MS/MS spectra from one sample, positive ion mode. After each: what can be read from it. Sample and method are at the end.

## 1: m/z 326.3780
m/z=57.070 int=1148 ann=C4H9+
m/z=58.065 int=1311 ann=C3H8N+
m/z=71.086 int=280 ann=C5H11+
m/z=85.101 int=158 ann=C6H13+
m/z=184.206 int=173 ann=C12H26N+ (loss of C10H22)
m/z=186.222 int=1612 ann=C12H28N+ (loss of C10H20)
m/z=326.379 int=9999 ann=C22H48N+ precursor
Result: Ion formula C22H48N+; adduct and structure open. Likely class: Organonitrogen compounds. Confidence 1.00. It comes off at 584 s. Energy setting: 60.

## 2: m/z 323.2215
m/z=55.018 int=1077 ann=C3H3O+
m/z=57.034 int=673 ann=C3H5O+
m/z=57.070 int=1792 ann=C4H9+
m/z=73.028 int=2932 ann=C3H5O2+
m/z=85.028 int=9999 ann=C4H5O2+
m/z=91.054 int=679 ann=C7H7+
m/z=101.023 int=5746 ann=C4H5O3+
m/z=105.070 int=1018 ann=C8H9+
m/z=119.086 int=919 ann=C9H11+
m/z=129.055 int=1789 ann=C6H9O3+ (loss of C13H22O)
m/z=133.101 int=1673 ann=C10H13+ (loss of C9H18O4)
m/z=137.060 int=812 ann=C8H9O2+ (loss of C11H22O2)
m/z=145.065 int=665 ann=C10H9O+ (loss of C9H22O3)
m/z=147.117 int=532 ann=C11H15+ (loss of C8H16O4)
m/z=160.088 int=1168 ann=C11H12O+•
m/z=161.096 int=983 ann=C11H13O+ (loss of C8H18O3)
m/z=165.055 int=924 ann=C9H9O3+ (loss of C10H22O)
m/z=175.112 int=3200 ann=C12H15O+ (loss of C7H16O3)
m/z=193.123 int=862 ann=C12H17O2+ (loss of C7H14O2)
m/z=203.107 int=936
m/z=221.117 int=4802 ann=C13H17O3+ (loss of C6H14O)
m/z=267.159 int=441 ann=C15H23O4+ (loss of C4H8)
Result: Ion C19H31O4+, likely [M+H]+ of C19H30O4; structure open. Confidence 0.89. It comes off at 555 s. Energy setting: 60.

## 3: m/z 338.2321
m/z=60.081 int=9999 ann=C3H10N+
Result: Ion formula C19H32NO4+; adduct and structure open. Confidence 0.92. It comes off at 573 s. Energy setting: 60.

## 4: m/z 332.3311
m/z=58.065 int=2356 ann=C3H8N+
m/z=65.039 int=616 ann=C5H5+
m/z=91.054 int=9999 ann=C7H7+
m/z=240.269 int=1213 ann=C16H34N+ (loss of C7H8)
m/z=332.332 int=3281 ann=C23H42N+ precursor
Result: [M]+ of C23H42N: Benzyl-dimethyl-tetradecylammonium, CCCCCCCCCCCCCC[N+](C)(C)Cc1ccccc1, or an isomer much like it. Likely class: Benzene and substituted derivatives. Confidence 0.95. It comes off at 575 s. Energy setting: 60.
Ranked candidates for C23H42N [M]+: Benzyl-dimethyl-tetradecylammonium, CCCCCCCCCCCCCC[N+](C)(C)Cc1ccccc1: 0.95 | other: 0.05

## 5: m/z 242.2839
m/z=57.070 int=1251 ann=C4H9+ (loss of C12H27N)
m/z=71.086 int=433 ann=C5H11+ (loss of C11H25N)
m/z=85.101 int=171 ann=C6H13+ (loss of C10H23N)
m/z=100.112 int=78 ann=C6H14N+ (loss of C10H22)
m/z=142.159 int=120 ann=C9H20N+ (loss of C7H16)
m/z=242.284 int=9999 ann=C16H36N+ precursor
Result: Ion formula C16H36N+; adduct and structure open. Likely class: Organonitrogen compounds. Confidence 1.00. It comes off at 563 s. Energy setting: 60.

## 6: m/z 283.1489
m/z=57.070 int=786 ann=C4H9+
m/z=98.984 int=752
m/z=114.962 int=9999 ann=H4O3PS+ (loss of C12H24)
m/z=171.024 int=2125 ann=C4H12O3PS+ (loss of C8H16)
Result: Ion C12H28O3PS+, likely [M+H]+ of C12H27O3PS; structure open. Confidence 0.95. It comes off at 587 s. Energy setting: 60.
Ranked candidates for C12H27O3PS [M+H]+: CCCCOP(=S)(OCCCC)OCCCC: 0.12 | 1-[butoxy(butylsulfanyl)phosphoryl]oxybutane, CCCCOP(=O)(OCCCC)SCCCC: 0.10 | CC(C)COP(=O)(OCC(C)C)SCC(C)C: 0.05 | other: 0.73

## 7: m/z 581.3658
m/z=68.023 int=79
m/z=83.010 int=247 ann=C2H4NaO2+
m/z=98.034 int=73
m/z=111.042 int=173 ann=C4H8NaO2+
m/z=112.049 int=127
m/z=127.037 int=130 ann=C4H8NaO3+
m/z=142.060 int=90
m/z=155.068 int=239 ann=C6H12NaO3+
m/z=171.063 int=202 ann=C6H12NaO4+
m/z=199.094 int=69 ann=C8H16NaO4+
m/z=243.121 int=132 ann=C10H20NaO5+
m/z=331.174 int=58 ann=C14H28NaO7+
m/z=581.367 int=9999 ann=C30H54NaO9+ precursor
Result: Ion C30H54NaO9+, likely [M+Na]+ of C30H54O9; structure open. Confidence 0.95. It comes off at 597 s. Energy setting: 60.
Ranked candidates for C30H54O9 [M+Na]+: Anapoe-X-114, CC(C)(C)CC(C)(C)c1ccc(OCCOCCOCCOCCOCCOCCOCCOCCO)cc1: 0.49 | CCCCCCCCc1ccc(OCCOCCOCCOCCOCCOCCOCCOCCO)cc1: 0.18 | other: 0.33

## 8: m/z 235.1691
m/z=57.070 int=5595 ann=C4H9+ (loss of C11H14O2)
m/z=95.049 int=254 ann=C6H7O+ (loss of C9H16O)
m/z=123.044 int=350 ann=C7H7O2+ (loss of C8H16)
m/z=179.107 int=2756 ann=C11H15O2+ (loss of C4H8)
m/z=203.053 int=334
m/z=235.170 int=9999 ann=C15H23O2+ precursor
Result: Ion formula C15H23O2+; adduct and structure open. Confidence 1.00. It comes off at 549 s. Energy setting: 60.

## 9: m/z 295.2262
m/z=55.055 int=2502 ann=C4H7+
m/z=67.054 int=8767 ann=C5H7+
m/z=69.070 int=2857 ann=C5H9+
m/z=71.086 int=5684 ann=C5H11+
m/z=79.054 int=7872 ann=C6H7+
m/z=81.034 int=1369 ann=C5H5O+
m/z=81.070 int=9103 ann=C6H9+
m/z=83.049 int=3107 ann=C5H7O+
m/z=83.086 int=1590 ann=C6H11+
m/z=84.960 int=2224
m/z=90.977 int=3451
m/z=91.054 int=7389 ann=C7H7+
m/z=93.070 int=9999 ann=C7H9+
m/z=95.049 int=3516 ann=C6H7O+
m/z=95.086 int=5676 ann=C7H11+
m/z=97.065 int=1543 ann=C6H9O+ (loss of C12H22O2)
m/z=99.081 int=4392 ann=C6H11O+ (loss of C12H20O2)
m/z=105.045 int=1925
m/z=105.070 int=3120 ann=C8H9+ (loss of C10H22O3)
m/z=107.086 int=4084 ann=C8H11+ (loss of C10H20O3)
m/z=109.101 int=1501 ann=C8H13+ (loss of C10H18O3)
m/z=119.086 int=2330 ann=C9H11+ (loss of C9H20O3)
m/z=121.101 int=3538 ann=C9H13+ (loss of C9H18O3)
m/z=135.117 int=3294 ann=C10H15+ (loss of C8H16O3)
m/z=151.112 int=1790 ann=C10H15O+ (loss of C8H16O2)
m/z=179.143 int=8277 ann=C12H19O+ (loss of C6H12O2)
m/z=277.216 int=2078 ann=C18H29O2+ (loss of H2O)
m/z=295.223 int=1159
Result: Ion C18H31O3+, likely [M+H]+ of C18H30O3; structure open. Confidence 0.74. It comes off at 586 s. Energy setting: 60.

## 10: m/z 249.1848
m/z=90.046 int=439
m/z=91.054 int=655 ann=C7H7+ (loss of C9H18O2)
m/z=103.054 int=400 ann=C8H7+ (loss of C8H18O2)
m/z=117.070 int=1062 ann=C9H9+ (loss of C7H16O2)
m/z=118.078 int=1492 ann=C9H10+•
m/z=133.065 int=4155 ann=C9H9O+ (loss of C7H16O)
m/z=161.096 int=9999 ann=C11H13O+ (loss of C5H12O)
Result: Ion formula C16H25O2+; adduct and structure open. Likely class: Organooxygen compounds. Confidence 0.98. It comes off at 565 s. Energy setting: 60.

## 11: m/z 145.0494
m/z=53.039 int=803 ann=C4H5+ (loss of C2H4O4)
m/z=55.018 int=2661 ann=C3H3O+ (loss of C3H6O3)
m/z=56.965 int=974
m/z=57.034 int=1394 ann=C3H5O+ (loss of C3H4O3)
m/z=61.029 int=953 ann=C2H5O2+ (loss of C4H4O2)
m/z=62.929 int=1869
m/z=67.924 int=957
m/z=69.034 int=7006 ann=C4H5O+ (loss of C2H4O3)
m/z=71.013 int=654 ann=C3H3O2+ (loss of C3H6O2)
m/z=71.049 int=2927 ann=C4H7O+ (loss of C2H2O3)
m/z=73.028 int=443 ann=C3H5O2+ (loss of C3H4O2)
m/z=81.034 int=1517 ann=C5H5O+ (loss of CH2O2 + H2O)
m/z=84.960 int=3110
m/z=85.028 int=9999 ann=C4H5O2+ (loss of C2H4O2)
m/z=86.943 int=637
m/z=97.029 int=2106 ann=C5H5O2+ (loss of CH4O2)
m/z=99.044 int=9135 ann=C5H7O2+ (loss of CH2O2)
m/z=100.958 int=797
m/z=101.024 int=557 ann=C4H5O3+ (loss of C2H4O)
m/z=102.970 int=615
m/z=109.029 int=472 ann=C6H5O2+ (loss of 2 H2O)
m/z=121.966 int=1301
m/z=127.039 int=2854 ann=C6H7O3+ (loss of H2O)
m/z=145.049 int=1910 ann=C6H9O4+ precursor
Result: Ion formula C6H9O4+; adduct and structure open. Confidence 1.00. It comes off at 587 s. Energy setting: 60.

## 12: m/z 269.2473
m/z=55.054 int=2920 ann=C4H7+
m/z=57.070 int=1289 ann=C4H9+
m/z=67.054 int=4162 ann=C5H7+
m/z=69.070 int=9999 ann=C5H9+
m/z=71.086 int=567 ann=C5H11+ (loss of C12H22O2)
m/z=79.054 int=1351 ann=C6H7+ (loss of C11H26O2)
m/z=81.070 int=4814 ann=C6H9+ (loss of C11H24O2)
m/z=83.086 int=3047 ann=C6H11+ (loss of C11H22O2)
m/z=85.065 int=1000 ann=C5H9O+ (loss of C12H24O)
m/z=91.054 int=723 ann=C7H7+ (loss of C10H26O2)
m/z=93.070 int=1291 ann=C7H9+ (loss of C10H24O2)
m/z=95.086 int=4751 ann=C7H11+ (loss of C10H22O2)
m/z=97.101 int=1186 ann=C7H13+ (loss of C10H20O2)
m/z=98.984 int=778
m/z=105.070 int=523 ann=C8H9+ (loss of C9H24O2)
m/z=107.086 int=1821 ann=C8H11+ (loss of C9H22O2)
m/z=109.101 int=6782 ann=C8H13+ (loss of C9H20O2)
m/z=111.117 int=1222 ann=C8H15+ (loss of C9H18O2)
m/z=121.101 int=1776 ann=C9H13+ (loss of C8H20O2)
m/z=123.117 int=3872 ann=C9H15+ (loss of C8H18O2)
m/z=127.112 int=965 ann=C8H15O+ (loss of C9H18O)
m/z=135.117 int=1241 ann=C10H15+ (loss of C7H18O2)
m/z=137.133 int=1841 ann=C10H17+ (loss of C7H16O2)
m/z=149.133 int=1622
m/z=151.148 int=659 ann=C11H19+ (loss of C6H14O2)
m/z=163.148 int=945
m/z=177.164 int=567
m/z=191.180 int=970 ann=C14H23+ (loss of C3H10O2)
Result: Ion formula C17H33O2+; adduct and structure open. Confidence 1.00. It comes off at 568 s. Energy setting: 60.

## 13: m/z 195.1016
m/z=54.947 int=577
m/z=56.965 int=1647
m/z=69.034 int=765 ann=C4H5O+ (loss of C7H10O2)
m/z=70.942 int=568
m/z=75.044 int=1277 ann=C3H7O2+ (loss of C8H8O)
m/z=79.054 int=541 ann=C6H7+ (loss of C5H8O3)
m/z=84.960 int=7509
m/z=88.952 int=626
m/z=89.060 int=919
m/z=91.054 int=1900 ann=C7H7+ (loss of C4H8O3)
m/z=93.070 int=432 ann=C7H9+ (loss of C4H6O3)
m/z=95.049 int=1238 ann=C6H7O+ (loss of C5H8O2)
m/z=100.958 int=535
m/z=102.970 int=1422
m/z=105.034 int=1399 ann=C7H5O+ (loss of C4H10O2)
m/z=105.045 int=643
m/z=109.959 int=765
m/z=119.086 int=597 ann=C9H11+ (loss of C2H4O3)
m/z=120.057 int=978
m/z=120.979 int=468
m/z=121.065 int=3034 ann=C8H9O+ (loss of C3H6O2)
m/z=135.044 int=710 ann=C8H7O2+ (loss of C3H8O)
m/z=138.067 int=759
m/z=163.039 int=796
m/z=163.076 int=9999 ann=C10H11O2+ (loss of CH4O)
m/z=167.056 int=537
m/z=177.091 int=2169 ann=C11H13O2+ (loss of H2O)
m/z=195.102 int=791 ann=C11H15O3+ precursor
Result: Ion C11H15O3+, likely [M+H]+ of C11H14O3; structure open. Confidence 0.92. It comes off at 562 s. Energy setting: 60.
Ranked candidates for C11H14O3 [M+H]+: 1-[4-(dimethoxymethyl)phenyl]ethanone, COC(OC)c1ccc(C(C)=O)cc1: 0.17 | other: 0.83

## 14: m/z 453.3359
m/z=67.054 int=3064 ann=C5H7+
m/z=69.070 int=2074 ann=C5H9+
m/z=79.054 int=3979 ann=C6H7+
m/z=81.070 int=5976 ann=C6H9+
m/z=91.054 int=6659 ann=C7H7+
m/z=93.070 int=4775 ann=C7H9+
m/z=95.086 int=6142 ann=C7H11+
m/z=105.070 int=9999 ann=C8H9+
m/z=107.086 int=6259 ann=C8H11+
m/z=109.101 int=2619 ann=C8H13+
m/z=117.070 int=2295 ann=C9H9+
m/z=119.086 int=9784 ann=C9H11+
m/z=121.101 int=4213 ann=C9H13+
m/z=131.086 int=4089 ann=C10H11+
m/z=133.101 int=4926 ann=C10H13+
m/z=143.086 int=1971 ann=C11H11+
m/z=145.101 int=5527 ann=C11H13+
m/z=147.117 int=2480 ann=C11H15+
m/z=159.117 int=3667 ann=C12H15+
m/z=161.133 int=2344 ann=C12H17+
m/z=173.133 int=2013 ann=C13H17+
m/z=175.149 int=2428 ann=C13H19+
m/z=187.148 int=3672 ann=C14H19+
m/z=189.164 int=3899 ann=C14H21+
m/z=201.164 int=4814 ann=C15H21+
m/z=205.159 int=2259 ann=C14H21O+
m/z=219.175 int=2369 ann=C15H23O+
m/z=407.330 int=2032 ann=C29H43O+ (loss of CH2O2)
Result: Ion formula C30H45O3+; adduct and structure open. Likely class: Prenol lipids. Confidence 1.00. It comes off at 557 s. Energy setting: 60.

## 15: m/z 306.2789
m/z=65.039 int=553 ann=C5H5+
m/z=91.054 int=9999 ann=C7H7+
m/z=306.279 int=574 ann=C20H36NO+ precursor
Result: Ion C20H36NO+, likely [M]+ of C20H36NO; structure open. Likely class: Benzene and substituted derivatives. Confidence 0.84. It comes off at 556 s. Energy setting: 60.
Ranked candidates for C20H36NO [M]+: CCCCCCCCCCCC[N+](C)(O)Cc1ccccc1 (in silico): 0.07 | C[N+](C)(CCCCCCCCCCCO)Cc1ccccc1 (in silico): 0.06 | other: 0.87

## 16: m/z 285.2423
m/z=55.054 int=3562 ann=C4H7+
m/z=57.034 int=2259 ann=C3H5O+
m/z=57.070 int=4502 ann=C4H9+
m/z=60.081 int=3901
m/z=67.054 int=8222 ann=C5H7+
m/z=69.070 int=7153 ann=C5H9+
m/z=71.049 int=2759 ann=C4H7O+
m/z=71.086 int=1594 ann=C5H11+
m/z=79.054 int=2531 ann=C6H7+
m/z=81.070 int=9999 ann=C6H9+
m/z=83.086 int=4331 ann=C6H11+
m/z=85.065 int=2790 ann=C5H9O+
m/z=91.055 int=1133 ann=C7H7+ (loss of C10H26O3)
m/z=93.070 int=1892 ann=C7H9+ (loss of C10H24O3)
m/z=95.086 int=9970 ann=C7H11+ (loss of C10H22O3)
m/z=97.101 int=3549 ann=C7H13+ (loss of C10H20O3)
m/z=99.081 int=1248 ann=C6H11O+ (loss of C11H22O2)
m/z=107.086 int=1192 ann=C8H11+ (loss of C9H22O3)
m/z=109.101 int=4040 ann=C8H13+ (loss of C9H20O3)
m/z=111.117 int=1905 ann=C8H15+ (loss of C9H18O3)
m/z=121.101 int=1557 ann=C9H13+ (loss of C8H20O3)
m/z=123.117 int=2367 ann=C9H15+ (loss of C8H18O3)
m/z=133.102 int=929 ann=C10H13+ (loss of C7H20O3)
m/z=135.117 int=1618 ann=C10H15+ (loss of C7H18O3)
m/z=137.133 int=987 ann=C10H17+ (loss of C7H16O3)
m/z=161.133 int=1144
m/z=207.211 int=885 ann=C15H27+ (loss of C2H6O3)
m/z=217.196 int=1581 ann=C16H25+ (loss of CH8O3)
Result: Ion formula C17H33O3+; adduct and structure open. Confidence 0.99. It comes off at 579 s. Energy setting: 60.

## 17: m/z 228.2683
m/z=53.002 int=100
m/z=55.054 int=85 ann=C4H7+ (loss of C11H27N)
m/z=57.070 int=2098 ann=C4H9+ (loss of C11H25N)
m/z=71.086 int=845 ann=C5H11+ (loss of C10H23N)
m/z=85.101 int=402 ann=C6H13+ (loss of C9H21N)
m/z=228.269 int=9999 ann=C15H34N+ precursor
Result: Ion formula C15H34N+; adduct and structure open. Likely class: Organonitrogen compounds. Confidence 1.00. It comes off at 567 s. Energy setting: 60.

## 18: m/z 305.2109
m/z=57.070 int=3105 ann=C4H9+
m/z=84.960 int=943
m/z=91.054 int=1028 ann=C7H7+
m/z=161.096 int=590 ann=C11H13O+ (loss of C8H16O2)
m/z=179.107 int=1305 ann=C11H15O2+ (loss of C8H14O)
m/z=189.128 int=475 ann=C13H17O+ (loss of C6H12O2)
m/z=203.143 int=440 ann=C14H19O+ (loss of C5H10O2)
m/z=217.159 int=2257 ann=C15H21O+ (loss of C4H8O2)
m/z=219.174 int=1286 ann=C15H23O+ (loss of C4H6O2)
m/z=232.183 int=629
m/z=235.170 int=1896 ann=C15H23O2+ (loss of C4H6O)
m/z=263.201 int=9999 ann=C17H27O2+ (loss of C2H2O)
m/z=305.212 int=2418 ann=C19H29O3+ precursor
Result: Ion formula C19H29O3+; adduct and structure open. Confidence 0.99. It comes off at 569 s. Energy setting: 60.

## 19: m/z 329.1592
m/z=56.965 int=410
m/z=57.070 int=1379 ann=C4H9+
m/z=61.029 int=657 ann=C2H5O2+
m/z=67.054 int=478 ann=C5H7+
m/z=68.997 int=6269 ann=C3HO2+
m/z=79.054 int=433 ann=C6H7+
m/z=84.960 int=532
m/z=87.008 int=541 ann=C3H3O3+
m/z=91.054 int=538 ann=C7H7+
m/z=95.086 int=619 ann=C7H11+
m/z=111.008 int=1919 ann=C5H3O3+
m/z=117.070 int=534 ann=C9H9+
m/z=128.062 int=551
m/z=129.018 int=9999 ann=C5H5O4+
m/z=129.070 int=560 ann=C10H9+
m/z=139.003 int=1974
m/z=157.014 int=2311 ann=C6H5O5+ (loss of C10H20O2)
m/z=157.065 int=508 ann=C11H9O+ (loss of C5H16O6)
m/z=171.081 int=1647 ann=C12H11O+ (loss of C4H14O6)
m/z=176.868 int=453
m/z=185.081 int=1075 ann=C9H13O4+ (loss of C7H12O3)
m/z=187.112 int=6596 ann=C13H15O+ (loss of C3H10O6)
m/z=199.112 int=434 ann=C14H15O+ (loss of C2H10O6)
m/z=213.128 int=825 ann=C15H17O+ (loss of CH8O6)
m/z=227.144 int=485
m/z=256.880 int=508
m/z=269.191 int=483
m/z=300.870 int=462
Result: Best ion formula, uncertain: C16H25O7+. Confidence 0.66. It comes off at 595 s. Energy setting: 60.

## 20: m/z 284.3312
m/z=57.070 int=831 ann=C4H9+
m/z=58.065 int=511 ann=C3H8N+
m/z=60.081 int=4372 ann=C3H10N+
m/z=71.086 int=318 ann=C5H11+
m/z=284.332 int=9999 ann=C19H42N+ precursor
Result: Ion C19H42N+, likely [M]+ of C19H42N; structure open. Likely class: Organonitrogen compounds. Confidence 1.00. It comes off at 588 s. Energy setting: 60.
Ranked candidates for C19H42N [M]+: cetrimonium, CCCCCCCCCCCCCCCC[N+](C)(C)C: 0.18 | other: 0.82

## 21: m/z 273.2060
m/z=55.054 int=2636 ann=C4H7+
m/z=57.070 int=629 ann=C4H9+
m/z=67.054 int=2885 ann=C5H7+
m/z=69.070 int=9018 ann=C5H9+
m/z=73.065 int=514 ann=C4H9O+
m/z=79.054 int=4196 ann=C6H7+ (loss of C9H22O4)
m/z=81.070 int=4321 ann=C6H9+ (loss of C9H20O4)
m/z=83.049 int=1706 ann=C5H7O+ (loss of C10H22O3)
m/z=91.054 int=1114 ann=C7H7+ (loss of C8H22O4)
m/z=93.070 int=5327 ann=C7H9+ (loss of C8H20O4)
m/z=95.049 int=439 ann=C6H7O+ (loss of C9H22O3)
m/z=95.086 int=2944 ann=C7H11+ (loss of C8H18O4)
m/z=97.065 int=2356 ann=C6H9O+ (loss of C9H20O3)
m/z=97.101 int=2676 ann=C7H13+ (loss of C8H16O4)
m/z=105.070 int=435 ann=C8H9+ (loss of C7H20O4)
m/z=107.086 int=1175 ann=C8H11+ (loss of C7H18O4)
m/z=111.117 int=1135 ann=C8H15+ (loss of C7H14O4)
m/z=121.101 int=7446 ann=C9H13+ (loss of C6H16O4)
m/z=131.086 int=1076 ann=C10H11+ (loss of C5H18O4)
m/z=139.112 int=9999 ann=C9H15O+ (loss of C6H14O3)
m/z=149.096 int=1601 ann=C10H13O+ (loss of C5H16O3)
m/z=157.123 int=462 ann=C9H17O2+ (loss of C6H12O2)
m/z=167.107 int=643
m/z=171.138 int=438 ann=C10H19O2+ (loss of C5H10O2)
m/z=185.117 int=496 ann=C10H17O3+ (loss of C5H12O)
m/z=203.128 int=3142 ann=C10H19O4+ (loss of C5H10)
m/z=217.144 int=1964 ann=C11H21O4+ (loss of C4H8)
Result: Ion C15H29O4+, likely [M+H]+ of C15H28O4; structure open. Likely class: Fatty Acyls. Confidence 0.99. It comes off at 586 s. Energy setting: 60.
Ranked candidates for C15H28O4 [M+H]+: 10-O-butyl 1-O-methyl decanedioate, CCCCOC(=O)CCCCCCCCC(=O)OC: 0.48 | other: 0.52

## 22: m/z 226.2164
m/z=55.054 int=3593 ann=C4H7+ (loss of C10H21NO)
m/z=57.070 int=3047 ann=C4H9+ (loss of C10H19NO)
m/z=67.054 int=1633 ann=C5H7+ (loss of C9H21NO)
m/z=69.070 int=9999 ann=C5H9+ (loss of C9H19NO)
m/z=71.086 int=1341 ann=C5H11+ (loss of C9H17NO)
m/z=72.081 int=762 ann=C4H10N+ (loss of C10H18O)
m/z=79.054 int=1361 ann=C6H7+ (loss of C8H21NO)
m/z=81.070 int=2118 ann=C6H9+ (loss of C8H19NO)
m/z=83.086 int=4177 ann=C6H11+ (loss of C8H17NO)
m/z=86.060 int=1216 ann=C4H8NO+ (loss of C10H20)
m/z=93.070 int=1462 ann=C7H9+ (loss of C7H19NO)
m/z=95.086 int=1988 ann=C7H11+ (loss of C7H17NO)
m/z=97.065 int=1413 ann=C6H9O+ (loss of C8H19N)
m/z=97.101 int=2600 ann=C7H13+ (loss of C7H15NO)
m/z=100.076 int=1830 ann=C5H10NO+ (loss of C9H18)
m/z=107.086 int=1199 ann=C8H11+ (loss of C6H17NO)
m/z=109.101 int=1473 ann=C8H13+ (loss of C6H15NO)
m/z=111.081 int=1131 ann=C7H11O+ (loss of C7H17N)
m/z=111.117 int=1608 ann=C8H15+ (loss of C6H13NO)
m/z=114.092 int=1200 ann=C6H12NO+ (loss of C8H16)
m/z=121.101 int=1396 ann=C9H13+ (loss of C5H15NO)
m/z=125.096 int=626 ann=C8H13O+ (loss of C6H15N)
m/z=128.107 int=675 ann=C7H14NO+ (loss of C7H14)
m/z=135.117 int=1651
m/z=149.133 int=681 ann=C11H17+ (loss of C3H11NO)
m/z=191.180 int=2588 ann=C14H23+ (loss of H2O + NH3)
m/z=209.191 int=1272 ann=C14H25O+ (loss of NH3)
m/z=226.217 int=2322 ann=C14H28NO+ precursor
Result: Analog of FA 18:1 amide; mass difference -56.0626, -C4H8. (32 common, 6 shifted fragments) Likely C14H27NO, observed as [M+H]+. Most simply C4H8 fewer (shorter chain), position undetermined. It comes off at 590 s. Energy setting: 60.

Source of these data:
Organism or sample type: Cormus domestica
Instrument: Thermo Q Exactive Orbitrap
This injection: method: positive mode, data-dependent top5 MS2; material: fruit; time: T2 (ripening stage 2); extract: ethanol:water 4:1; chromatography: Reversed phase; ACQUITY UPLC BEH C18 (100 x 2.1mm,1.7um)
Project: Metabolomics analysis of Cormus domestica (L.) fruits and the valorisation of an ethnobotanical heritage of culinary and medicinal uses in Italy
